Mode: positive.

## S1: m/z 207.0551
151.9247	3
165.1124	3
179.0601	100	C12H7N2+
197.0705	26
207.0544	18	precursor
C13H8N2O2, seen as [M+H-H2O]+; assigned to phenazine-1-carboxylic acid, O=C(O)c1cccc2nc3ccccc3nc12. Observed at 3.0 min.
Structure candidates for C13H8N2O2 [M+H-H2O]+, most likely first: phenazine-1-carboxylic acid, O=C(O)c1cccc2nc3ccccc3nc12 96% | something else 4%

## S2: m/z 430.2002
61.0113	14	C2H5S+
70.0657	100	C4H8N+
112.0403	2
112.0754	2
174.0584	12	C7H12NO2S+
183.1505	2
202.0524	3
229.1549	16	C11H21N2O3+
247.8263	2
299.1034	2
303.3418	2
Likely formula C19H31N3O6S ([M+H]+, ion C19H32N3O6S+). Observed at 3.0 min.

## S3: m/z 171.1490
55.0549	9	C4H7+
69.0703	1
72.0449	90	C3H6NO+
83.0860	23	C6H11+
89.0713	100	C3H9N2O+
94.0609	1
113.1070	1
142.1462	3
148.9765	2
171.1490	85	precursor
Likely formula C9H18N2O ([M+H]+, ion C9H19N2O+). Observed at 3.0 min.
Structure candidates for C9H18N2O [M+H]+, most likely first: 3-Cyclohexyl-1,1-dimethylurea, CN(C)C(=O)NC1CCCCC1 28% | something else 72%

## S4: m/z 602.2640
70.0657	100	C4H8N+
116.0707	19	C5H10NO2+
120.0809	3
167.0814	8	C8H11N2O2+
215.0853	2
217.1333	40	C13H17N2O+
243.0800	2
245.1284	11	C14H17N2O2+
257.0946	4
263.1387	2
340.1318	8
360.1920	2
Likely formula C29H39N5O7S ([M+H]+, ion C29H40N5O7S+). Likely class: Polypeptides. Observed at 3.0 min.
Structure candidates for C29H39N5O7S [M+H]+, most likely first: CSCCC(NC(=O)C1CCC(=O)N1)C(=O)N1CCCC1C(=O)NC(Cc1ccccc1)C(=O)N1CCCC1C(=O)O (in silico) 21% | something else 79%

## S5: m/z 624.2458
70.0657	22	C4H8N+
73.0063	5
138.0524	8	C5H9NNaO2+
221.1403	15
283.0714	7
285.1219	9	C14H18N2NaO3+
321.2770	5
380.1248	24
413.7014	5
481.1860	21
509.1815	5
527.1957	33
624.2456	100	precursor
Likely formula C29H39N5O7S ([M+Na]+, ion C29H39N5NaO7S+). Observed at 3.0 min.
Structure candidates for C29H39N5O7S [M+Na]+, most likely first: CSCCC(NC(=O)C1CCC(=O)N1)C(=O)N1CCCC1C(=O)NC(Cc1ccccc1)C(=O)N1CCCC1C(=O)O (in silico) 16% | something else 84%

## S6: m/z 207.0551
86.0968	2
151.1233	15
179.0602	100	C12H7N2+
197.0706	19
207.0551	19	precursor
C13H8N2O2, seen as [M+H-H2O]+; assigned to phenazine-1-carboxylic acid, O=C(O)c1cccc2nc3ccccc3nc12. Observed at 3.1 min.
Structure candidates for C13H8N2O2 [M+H-H2O]+, most likely first: phenazine-1-carboxylic acid, O=C(O)c1cccc2nc3ccccc3nc12 92% | something else 8%

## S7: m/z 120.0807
57.9120	2
65.0394	3	C5H5+
91.0547	11	C7H7+
92.0498	15	C6H6N+
92.0578	23
93.0702	10	C7H9+
103.0544	48	C8H7+
114.9704	3
120.0808	100	precursor
Ion formula C8H10N+; adduct and structure open. Observed at 3.1 min.

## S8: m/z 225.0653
61.0112	9
149.0709	3
177.0656	2
179.0601	16	C12H7N2+
197.0717	2
207.0550	44	C13H7N2O+
225.0654	100	precursor
Ion formula C13H9N2O2+; adduct and structure open. Observed at 3.1 min.

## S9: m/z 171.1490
55.0549	11	C4H7+
69.0703	1
72.0449	80	C3H6NO+
83.0860	22	C6H11+
89.0713	100	C3H9N2O+
100.1124	2
113.1077	1
142.1462	4
148.9772	1
171.1490	88	precursor
Likely formula C9H18N2O ([M+H]+, ion C9H19N2O+). Observed at 3.1 min.
Structure candidates for C9H18N2O [M+H]+, most likely first: 3-Cyclohexyl-1,1-dimethylurea, CN(C)C(=O)NC1CCCCC1 28% | something else 72%

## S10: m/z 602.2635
50.9524	2
70.0657	100	C4H8N+
95.8543	2
116.0706	17	C5H10NO2+
120.0806	4
141.8946	3
150.8503	2
167.0811	6	C8H11N2O2+
200.8004	2
217.1332	38	C13H17N2O+
219.2258	11
245.1283	13	C14H17N2O2+
257.0946	4
284.9060	2
340.1320	9	C15H22N3O4S+
Likely formula C29H39N5O7S ([M+H]+, ion C29H40N5O7S+). Likely class: Polypeptides. Observed at 3.1 min.
Structure candidates for C29H39N5O7S [M+H]+, most likely first: CSCCC(NC(=O)C1CCC(=O)N1)C(=O)N1CCCC1C(=O)NC(Cc1ccccc1)C(=O)N1CCCC1C(=O)O (in silico) 21% | something else 79%

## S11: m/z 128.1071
55.0549	25	C4H7+
55.9351	5
57.0705	10	C4H9+
58.0293	30	C2H4NO+
58.0658	5	C3H8N+
60.0448	12	C2H6NO+
69.0703	12	C5H9+
72.0813	100	C4H10N+
83.0859	14	C6H11+
83.9674	4
86.0969	9	C5H12N+
128.1071	93	precursor
Ion formula C7H14NO+; adduct and structure open. Observed at 3.1 min.

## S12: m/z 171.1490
55.0549	10	C4H7+
69.0702	1
72.0449	82	C3H6NO+
83.0860	24	C6H11+
89.0713	100	C3H9N2O+
93.0525	1
100.1124	2
113.1075	2
142.1462	4
144.0804	2
148.9768	2
171.1490	86	precursor
Likely formula C9H18N2O ([M+H]+, ion C9H19N2O+). Observed at 3.2 min.
Structure candidates for C9H18N2O [M+H]+, most likely first: 3-Cyclohexyl-1,1-dimethylurea, CN(C)C(=O)NC1CCCCC1 28% | something else 72%

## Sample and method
Organisms in the study include: Pseudomonas fluorescens CHA0, Pseudomonas donghuensis, Pseudomonas chlororaphis
MS platform: Q Exactive HF
Preparation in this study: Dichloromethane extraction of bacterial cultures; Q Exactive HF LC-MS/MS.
Extract: dichloromethane
Title: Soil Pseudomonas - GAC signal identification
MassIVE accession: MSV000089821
